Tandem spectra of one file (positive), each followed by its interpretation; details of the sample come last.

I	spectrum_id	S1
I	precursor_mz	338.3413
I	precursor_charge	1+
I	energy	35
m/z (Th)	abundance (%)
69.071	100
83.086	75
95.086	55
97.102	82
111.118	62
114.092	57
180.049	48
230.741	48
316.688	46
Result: Fragments: 97.102 C7H13+, 83.086 C6H11+, 69.071 C5H9+. Composition C22H44NO+; not identified further. Estimated probability 0.95. Eluted at 3.6 min.

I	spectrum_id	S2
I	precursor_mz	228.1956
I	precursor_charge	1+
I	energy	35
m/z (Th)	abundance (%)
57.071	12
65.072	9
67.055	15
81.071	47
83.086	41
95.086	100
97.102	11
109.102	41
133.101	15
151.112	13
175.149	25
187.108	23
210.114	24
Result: Composition C13H26NO2+; not identified further. Estimated probability 1.00. Eluted at 3.7 min.

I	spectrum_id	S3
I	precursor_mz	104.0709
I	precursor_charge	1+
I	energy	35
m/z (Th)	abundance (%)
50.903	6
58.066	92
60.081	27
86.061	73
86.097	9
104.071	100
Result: Peaks explained: 86.061 C4H8NO+, 60.081 C3H10N+, 58.066 C3H8N+. Composition C4H10NO2+; not identified further. Estimated probability 1.00. Eluted at 4.0 min.

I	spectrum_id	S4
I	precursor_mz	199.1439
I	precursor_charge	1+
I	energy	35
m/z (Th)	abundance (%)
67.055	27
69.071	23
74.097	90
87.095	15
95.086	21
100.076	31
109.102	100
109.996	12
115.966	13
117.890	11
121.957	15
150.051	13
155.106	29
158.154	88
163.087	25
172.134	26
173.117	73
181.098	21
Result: Composition C10H19N2O2+; not identified further. Estimated probability 0.96. Eluted at 4.1 min.

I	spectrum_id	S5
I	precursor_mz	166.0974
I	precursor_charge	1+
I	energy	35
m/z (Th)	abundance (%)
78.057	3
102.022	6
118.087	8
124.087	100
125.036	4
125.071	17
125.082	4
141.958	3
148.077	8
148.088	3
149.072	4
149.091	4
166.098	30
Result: Fragments: 125.071 C6H9N2O+, 124.087 C6H10N3+. C8H12N3O+; most likely C8H11N3O as [M+H]+. No structure assigned. Likely class: Organonitrogen compounds. Estimated probability 0.96. Eluted at 4.3 min.
Candidates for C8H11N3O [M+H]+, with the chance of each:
- N-(2,5-dimethylpyrimidin-4-yl)acetamide, CC(=O)Nc1nc(C)ncc1C (in silico): 0.08
- N-(2,6-dimethylpyrimidin-4-yl)acetamide, CC(=O)Nc1cc(C)nc(C)n1 (in silico): 0.06
- N-(4,6-dimethylpyrimidin-2-yl)acetamide, CC(=O)Nc1nc(C)cc(C)n1: 0.06
- none of these: 0.80

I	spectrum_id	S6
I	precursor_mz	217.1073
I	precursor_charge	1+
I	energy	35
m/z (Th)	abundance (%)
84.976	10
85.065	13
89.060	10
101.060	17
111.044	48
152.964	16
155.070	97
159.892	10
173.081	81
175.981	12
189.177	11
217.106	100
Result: Composition C10H17O5+; not identified further. Estimated probability 0.95. Eluted at 5.2 min.
Candidates, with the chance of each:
- bis(2-hydroxyethyl) hexanedioate, O=C(CCCCC(=O)OCCO)OCCO as [M+H-H2O]+: 0.14
- Lactone G (AA-DEG), O=C1CCCCC(=O)OCCOCCO1 as [M+H]+: 0.14
- 6-[2-(2-hydroxyethoxy)ethoxy]-6-oxohexanoic acid, O=C(O)CCCCC(=O)OCCOCCO as [M+H-H2O]+: 0.10
- none of these: 0.62

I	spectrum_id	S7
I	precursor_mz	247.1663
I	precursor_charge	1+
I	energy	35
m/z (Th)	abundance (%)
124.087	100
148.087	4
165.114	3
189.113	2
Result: Fragment formulas: 148.087 C8H10N3+, 124.087 C6H10N3+. Composition C12H19N6+; not identified further. Estimated probability 0.92. Eluted at 5.7 min.

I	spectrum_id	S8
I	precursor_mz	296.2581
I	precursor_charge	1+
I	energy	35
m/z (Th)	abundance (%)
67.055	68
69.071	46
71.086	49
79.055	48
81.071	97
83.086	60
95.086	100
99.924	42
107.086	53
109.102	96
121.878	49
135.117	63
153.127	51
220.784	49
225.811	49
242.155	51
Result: Composition C18H34NO2+; not identified further. Likely class: Fatty Acyls. Estimated probability 0.93. Eluted at 6.5 min.

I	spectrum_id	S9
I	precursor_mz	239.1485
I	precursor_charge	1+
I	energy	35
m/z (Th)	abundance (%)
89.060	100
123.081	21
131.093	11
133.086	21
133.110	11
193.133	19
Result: C10H23O6+; most likely C10H22O6 as [M+H]+. No structure assigned. Likely class: Organooxygen compounds. Estimated probability 0.96. Eluted at 7.0 min.
Candidates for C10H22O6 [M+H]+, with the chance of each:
- pentaethylene glycol, OCCOCCOCCOCCOCCO: 0.30
- none of these: 0.70

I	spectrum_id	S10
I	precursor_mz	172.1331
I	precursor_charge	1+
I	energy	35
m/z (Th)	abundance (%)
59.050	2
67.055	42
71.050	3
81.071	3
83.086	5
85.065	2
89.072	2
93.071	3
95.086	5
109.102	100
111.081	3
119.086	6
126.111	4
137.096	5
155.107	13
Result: Composition C9H18NO2+; not identified further. Estimated probability 1.00. Eluted at 7.4 min.

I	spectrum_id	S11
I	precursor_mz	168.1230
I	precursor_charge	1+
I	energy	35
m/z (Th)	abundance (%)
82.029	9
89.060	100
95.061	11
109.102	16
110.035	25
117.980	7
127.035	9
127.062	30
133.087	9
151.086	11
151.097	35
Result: C6H18NO4+; most likely C6H14O4 as [M+NH4]+. No structure assigned. Likely class: Organooxygen compounds. Estimated probability 0.95. Eluted at 7.5 min.
Candidates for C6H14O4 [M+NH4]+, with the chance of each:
- Triethylene glycol, OCCOCCOCCO: 0.50
- none of these: 0.50

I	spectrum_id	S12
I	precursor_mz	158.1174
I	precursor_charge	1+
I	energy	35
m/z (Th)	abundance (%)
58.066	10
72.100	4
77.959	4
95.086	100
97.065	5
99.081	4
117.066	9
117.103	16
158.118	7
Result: Composition C8H16NO2+; not identified further. Estimated probability 1.00. Eluted at 7.5 min.
Candidates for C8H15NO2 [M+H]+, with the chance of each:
- tranexamic acid, NCC1CCC(C(=O)O)CC1: 0.25
- none of these: 0.75

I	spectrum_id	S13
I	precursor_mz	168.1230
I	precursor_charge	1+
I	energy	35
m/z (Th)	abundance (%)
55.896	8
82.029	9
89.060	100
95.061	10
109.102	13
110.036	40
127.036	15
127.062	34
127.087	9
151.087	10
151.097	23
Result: C6H18NO4+; most likely C6H14O4 as [M+NH4]+. No structure assigned. Likely class: Organooxygen compounds. Estimated probability 0.96. Eluted at 7.9 min.
Candidates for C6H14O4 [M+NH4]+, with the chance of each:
- Triethylene glycol, OCCOCCOCCO: 0.51
- none of these: 0.49

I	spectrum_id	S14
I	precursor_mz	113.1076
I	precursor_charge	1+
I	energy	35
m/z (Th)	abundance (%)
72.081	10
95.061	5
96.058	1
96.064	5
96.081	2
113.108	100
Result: Assigned ions: 96.081 C6H10N+, 72.081 C4H10N+. Composition C6H13N2+; not identified further. Estimated probability 1.00. Eluted at 8.0 min.

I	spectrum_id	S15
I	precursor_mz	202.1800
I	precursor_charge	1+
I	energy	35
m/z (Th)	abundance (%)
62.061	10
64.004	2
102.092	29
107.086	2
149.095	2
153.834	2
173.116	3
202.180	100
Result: Assigned ions: 107.086 C8H11+, 102.092 C5H12NO+, 62.061 C2H8NO+. Composition C11H24NO2+; not identified further. Estimated probability 0.99. Eluted at 9.0 min.

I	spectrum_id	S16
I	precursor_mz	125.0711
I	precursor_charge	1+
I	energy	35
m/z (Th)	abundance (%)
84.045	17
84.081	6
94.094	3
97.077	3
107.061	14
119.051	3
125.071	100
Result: Fragment formulas: 107.061 C6H7N2+, 97.077 C5H9N2+, 84.045 C4H6NO+. Composition C6H9N2O+; not identified further. Estimated probability 1.00. Eluted at 10.0 min.

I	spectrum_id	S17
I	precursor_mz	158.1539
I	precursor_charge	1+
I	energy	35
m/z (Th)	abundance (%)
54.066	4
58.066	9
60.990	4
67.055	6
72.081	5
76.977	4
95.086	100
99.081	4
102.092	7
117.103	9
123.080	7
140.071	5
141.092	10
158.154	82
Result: Composition C9H20NO+; not identified further. Estimated probability 0.92. Eluted at 10.0 min.

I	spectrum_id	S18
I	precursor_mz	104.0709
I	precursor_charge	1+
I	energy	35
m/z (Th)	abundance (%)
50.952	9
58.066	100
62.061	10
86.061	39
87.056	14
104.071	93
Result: Composition C4H10NO2+; not identified further. Estimated probability 0.99. Eluted at 11.4 min.
Candidates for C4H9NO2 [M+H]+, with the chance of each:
- 2-(dimethylamino)-2-hydroxyacetaldehyde, CN(C)C(O)C=O: 0.09
- 3-amino-1-hydroxybutan-2-one, CC(N)C(=O)CO: 0.05
- none of these: 0.86

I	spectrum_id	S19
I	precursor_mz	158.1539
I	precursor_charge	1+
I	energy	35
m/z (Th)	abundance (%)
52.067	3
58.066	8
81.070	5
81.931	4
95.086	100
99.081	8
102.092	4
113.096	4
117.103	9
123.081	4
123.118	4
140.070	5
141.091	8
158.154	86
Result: Composition C9H20NO+; not identified further. Estimated probability 0.92. Eluted at 11.5 min.

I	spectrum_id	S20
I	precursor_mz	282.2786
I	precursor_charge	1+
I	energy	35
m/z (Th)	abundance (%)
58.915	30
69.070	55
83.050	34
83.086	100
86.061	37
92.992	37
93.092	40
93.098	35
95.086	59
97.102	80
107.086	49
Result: Composition C18H36NO+; not identified further. Estimated probability 0.95. Eluted at 12.4 min.

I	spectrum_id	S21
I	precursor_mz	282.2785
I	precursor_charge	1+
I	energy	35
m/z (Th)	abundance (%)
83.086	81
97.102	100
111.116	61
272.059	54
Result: Composition C18H36NO+; not identified further. Estimated probability 0.99. Eluted at 13.9 min.

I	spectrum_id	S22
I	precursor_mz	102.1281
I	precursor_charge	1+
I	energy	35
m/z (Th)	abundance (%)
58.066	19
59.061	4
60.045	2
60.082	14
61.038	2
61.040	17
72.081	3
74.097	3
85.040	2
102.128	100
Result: Composition C6H16N+; not identified further. Likely class: Organonitrogen compounds. Estimated probability 0.92. Eluted at 14.8 min.

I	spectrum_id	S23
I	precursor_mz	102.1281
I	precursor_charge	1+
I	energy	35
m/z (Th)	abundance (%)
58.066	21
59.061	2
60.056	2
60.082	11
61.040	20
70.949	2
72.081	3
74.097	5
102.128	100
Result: Fragment formulas: 74.097 C4H12N+, 72.081 C4H10N+, 60.082 C3H10N+, 58.066 C3H8N+. Composition C6H16N+; not identified further. Likely class: Organonitrogen compounds. Estimated probability 0.92. Eluted at 16.0 min.

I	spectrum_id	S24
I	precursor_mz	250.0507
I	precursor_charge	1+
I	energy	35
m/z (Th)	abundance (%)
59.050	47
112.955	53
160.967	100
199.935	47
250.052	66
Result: Composition C7H17KNO4S+; not identified further. Another ion of the same compound would help confirm this. Estimated probability 0.98. Eluted at 17.8 min.

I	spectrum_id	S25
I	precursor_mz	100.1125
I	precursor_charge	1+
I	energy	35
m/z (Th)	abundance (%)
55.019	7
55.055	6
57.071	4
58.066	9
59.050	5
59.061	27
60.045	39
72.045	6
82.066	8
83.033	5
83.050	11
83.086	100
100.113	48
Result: Assigned ions: 83.086 C6H11+, 58.066 C3H8N+, 55.055 C4H7+. Composition C6H14N+; not identified further. Likely class: Organonitrogen compounds. Estimated probability 1.00. Eluted at 18.9 min.

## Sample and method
Sample metadata: blank injection
Repository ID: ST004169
